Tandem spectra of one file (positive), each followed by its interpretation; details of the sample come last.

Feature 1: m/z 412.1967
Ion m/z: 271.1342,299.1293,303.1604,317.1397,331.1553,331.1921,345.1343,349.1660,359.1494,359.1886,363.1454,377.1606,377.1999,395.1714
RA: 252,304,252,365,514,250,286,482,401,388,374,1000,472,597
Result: C20H30NO8+; most likely C20H26O8 as [M+NH4]+. No structure assigned. Confidence 0.95. Retention time: 411 s.
Fragment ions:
  271.1342 C17H19O3+ (C3H11NO5 lost)
  303.1604 C18H23O4+ (C2H7NO4 lost)
  317.1397 C18H21O5+ (C2H9NO3 lost)
  331.1553 C19H23O5+ (CH7NO3 lost)
  345.1343 C19H21O6+ (CH9NO2 lost)
  349.1660 C19H25O6+ (CH5NO2 lost)
  359.1494 C20H23O6+ (2 H2O + NH3 lost)
  363.1454 C19H23O7+ (CH7NO lost)
  377.1606 C20H25O7+ (H2O + NH3 lost)
  395.1714 C20H27O8+ (NH3 lost)

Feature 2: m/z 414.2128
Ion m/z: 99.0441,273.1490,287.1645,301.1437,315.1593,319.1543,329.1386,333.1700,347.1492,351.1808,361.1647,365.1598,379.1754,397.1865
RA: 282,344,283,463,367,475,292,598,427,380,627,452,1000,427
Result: C20H32NO8+; most likely C20H28O8 as [M+NH4]+. No structure assigned. Confidence 0.97. Retention time: 411 s.
Fragment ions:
  99.0441 C5H7O2+
  273.1490 C17H21O3+ (C3H11NO5 lost)
  287.1645 C18H23O3+ (C2H9NO5 lost)
  301.1437 C18H21O4+ (C2H11NO4 lost)
  315.1593 C19H23O4+ (CH9NO4 lost)
  319.1543 C18H23O5+ (C2H9NO3 lost)
  329.1386 C19H21O5+ (CH11NO3 lost)
  333.1700 C19H25O5+ (CH7NO3 lost)
  347.1492 C19H23O6+ (CH9NO2 lost)
  351.1808 C19H27O6+ (CH5NO2 lost)
  361.1647 C20H25O6+ (2 H2O + NH3 lost)
  365.1598 C19H25O7+ (CH7NO lost)
  379.1754 C20H27O7+ (H2O + NH3 lost)
  397.1865 C20H29O8+ (NH3 lost)

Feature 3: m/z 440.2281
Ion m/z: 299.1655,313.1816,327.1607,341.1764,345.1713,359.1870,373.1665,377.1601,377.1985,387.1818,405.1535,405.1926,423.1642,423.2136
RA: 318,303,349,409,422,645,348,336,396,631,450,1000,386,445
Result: C22H34NO8+; most likely C22H30O8 as [M+NH4]+. No structure assigned. Confidence 0.98. Retention time: 412 s.
Fragment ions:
  299.1655 C19H23O3+ (C3H11NO5 lost)
  377.1601 C20H25O7+ (C2H9NO lost)
  387.1818 C22H27O6+ (2 H2O + NH3 lost)
  405.1926 C22H29O7+ (H2O + NH3 lost)

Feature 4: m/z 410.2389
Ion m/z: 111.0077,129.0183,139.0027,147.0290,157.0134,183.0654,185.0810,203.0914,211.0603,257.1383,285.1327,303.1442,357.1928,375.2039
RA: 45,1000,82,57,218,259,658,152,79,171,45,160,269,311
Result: C18H36NO9+; most likely C18H32O9 as [M+NH4]+. No structure assigned. Likely class: Carboxylic acids and derivatives. Confidence 1.00. Retention time: 414 s.
Fragment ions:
  111.0077 C5H3O3+
  129.0183 C5H5O4+
  147.0290 C5H7O5+
  157.0134 C6H5O5+
  183.0654 C9H11O4+
  185.0810 C9H13O4+
  203.0914 C9H15O5+
  211.0603 C10H11O5+ (C8H25NO4 lost)

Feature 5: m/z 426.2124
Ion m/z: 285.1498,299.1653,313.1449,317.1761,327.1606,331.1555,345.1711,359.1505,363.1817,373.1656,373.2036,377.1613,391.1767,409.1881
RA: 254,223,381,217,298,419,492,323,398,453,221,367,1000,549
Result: C21H32NO8+; most likely C21H28O8 as [M+NH4]+. No structure assigned. Confidence 0.96. Retention time: 416 s.
Fragment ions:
  285.1498 C18H21O3+ (C3H11NO5 lost)
  299.1653 C19H23O3+ (C2H9NO5 lost)
  313.1449 C19H21O4+ (C2H11NO4 lost)
  317.1761 C19H25O4+ (C2H7NO4 lost)
  331.1555 C19H23O5+ (C2H9NO3 lost)
  345.1711 C20H25O5+ (CH7NO3 lost)
  359.1505 C20H23O6+ (CH9NO2 lost)
  363.1817 C20H27O6+ (CH5NO2 lost)
  373.1656 C21H25O6+ (2 H2O + NH3 lost)
  391.1767 C21H27O7+ (H2O + NH3 lost)

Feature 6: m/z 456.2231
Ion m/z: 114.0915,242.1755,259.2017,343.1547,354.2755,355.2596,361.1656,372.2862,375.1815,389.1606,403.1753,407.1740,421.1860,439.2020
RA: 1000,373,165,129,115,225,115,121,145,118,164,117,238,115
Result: The ion is C22H34NO9+. Confidence 0.99. Retention time: 416 s.
Fragment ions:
  242.1755 C13H24NO3+
  343.1547 C20H23O5+ (C2H11NO4 lost)
  361.1656 C20H25O6+ (C2H9NO3 lost)
  375.1815 C21H27O6+ (CH7NO3 lost)
  389.1606 C21H25O7+ (CH9NO2 lost)
  403.1753 C22H27O7+ (2 H2O + NH3 lost)
  421.1860 C22H29O8+ (H2O + NH3 lost)

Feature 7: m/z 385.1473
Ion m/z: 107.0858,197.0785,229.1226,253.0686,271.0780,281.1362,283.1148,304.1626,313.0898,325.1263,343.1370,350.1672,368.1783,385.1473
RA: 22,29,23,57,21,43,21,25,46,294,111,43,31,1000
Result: C16H26NaO9+; most likely C16H26O9 as [M+Na]+. No structure assigned. Likely class: Carboxylic acids and derivatives. Confidence 0.97. Retention time: 416 s.
Fragment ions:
  107.0858 C8H11+
  197.0785 C8H14NaO4+ (C8H12O5 lost)
  229.1226 C15H17O2+ (CH9NaO7 lost)
  253.0686 C10H14NaO6+ (C6H12O3 lost)
  281.1362 C13H22NaO5+ (C3H4O4 lost)
  283.1148 C12H20NaO6+ (C4H6O3 lost)
  313.0898 C12H18NaO8+ (C4H8O lost)
  325.1263 C14H22NaO7+ (C2H4O2 lost)
  343.1370 C14H24NaO8+ (C2H2O lost)
  385.1473 precursor

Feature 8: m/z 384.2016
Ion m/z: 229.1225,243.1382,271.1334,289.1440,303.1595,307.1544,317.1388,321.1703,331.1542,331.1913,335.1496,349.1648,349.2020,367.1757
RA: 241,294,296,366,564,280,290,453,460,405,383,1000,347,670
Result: C19H30NO7+; most likely C19H26O7 as [M+NH4]+. No structure assigned. Confidence 0.96. Retention time: 418 s.
Fragment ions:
  243.1382 C16H19O2+ (C3H11NO5 lost)
  271.1334 C17H19O3+ (C2H11NO4 lost)
  289.1440 C17H21O4+ (C2H9NO3 lost)
  303.1595 C18H23O4+ (CH7NO3 lost)
  307.1544 C17H23O5+ (C2H7NO2 lost)
  317.1388 C18H21O5+ (CH9NO2 lost)
  321.1703 C18H25O5+ (CH5NO2 lost)
  331.1542 C19H23O5+ (2 H2O + NH3 lost)
  335.1496 C18H23O6+ (CH7NO lost)
  349.1648 C19H25O6+ (H2O + NH3 lost)
  367.1757 C19H27O7+ (NH3 lost)

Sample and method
Source given for the study: environmental samples
Mass spectrometer: Q Exactive
Study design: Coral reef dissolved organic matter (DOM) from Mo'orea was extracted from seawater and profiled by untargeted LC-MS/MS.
Method: Q Exactive LC-MS/MS, PPL extract
Material: seawater DOM (PPL extract)
Setting: coral reef, Mo'orea
Data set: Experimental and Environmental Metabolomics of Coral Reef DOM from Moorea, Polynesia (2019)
